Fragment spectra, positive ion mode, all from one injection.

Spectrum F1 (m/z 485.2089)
70.0327; 453
84.9972; 350
144.0565; 10000
145.0590; 1121
156.0582; 1367 C8H9FO2+•
174.0562; 1479 C7H9FNO3+
185.0864; 5547
186.0893; 735
187.0879; 336
210.0739; 359
258.0957; 964 C7H12N7O4+
259.0992; 345
260.1170; 296
276.1069; 3936
277.1113; 354
287.1203; 623
288.1101; 1954
305.1365; 3711
306.1346; 663
323.1499; 403
438.1726; 323
449.1837; 1107 C22H22FN8O2+
450.1746; 784
451.1787; 296
467.1957; 2605 C22H24FN8O3+
468.2013; 713
485.2054; 946 C22H26FN8O4+ (precursor)
Assignment: Level 4: C22H25FN8O4 | [M+H]+. Elutes at 72 s.

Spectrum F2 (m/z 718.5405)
81.0392; 329
95.0560; 526
109.0726; 301
111.0889; 223
120.9386; 434
123.0918; 303
137.1062; 350
149.1064; 329
239.2199; 507
263.2204; 500 C14H31O4+
265.2389; 739
282.2682; 247
308.2816; 569
313.2665; 451
337.2624; 225
339.2786; 490
575.5002; 2021 C37H67O4+
576.5109; 599 C33H71NO4P+
577.5184; 10000 C37H69O4+
578.5210; 4175
579.5247; 827
599.5046; 1025
600.5076; 516
601.5189; 574
621.4882; 1718
622.4882; 700
623.4999; 318
624.5046; 228
Assignment: phosphatidylethanolamine; PE 34:1; C39H76NO8P; [M+H]+. Elutes at 396 s.

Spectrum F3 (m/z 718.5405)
81.0393; 258
85.0703; 278
95.0577; 427
109.0735; 294
120.9404; 245
123.0895; 291
135.0945; 216
137.1076; 290
239.2190; 643
263.2160; 216
265.2381; 358
266.2393; 202
308.2830; 573
313.2586; 395
314.2609; 245
339.2801; 406
574.4906; 593
575.5037; 1321 C37H67O4+
576.5099; 647
577.5161; 10000 C37H69O4+
578.5199; 4424
579.5285; 833
599.5054; 775
600.5032; 522
601.5126; 472
621.4829; 989 C34H70O7P+
622.4877; 379
623.4978; 366
Assignment: Lipid: PE 34:1 (C39H76NO8P, [M+H]+). Elutes at 399 s.

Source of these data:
Organism or sample type: Leratiomyces ceres
Mass spectrometer: impact HD
Setting: wild collected, mushroom festival, rural
Extract: methanol
Material: mushroom fruiting body tissue
Study: Mount Pisgah Mushrooms 2019 Samples
Keywords: Mushrooms, Mount Pisgah
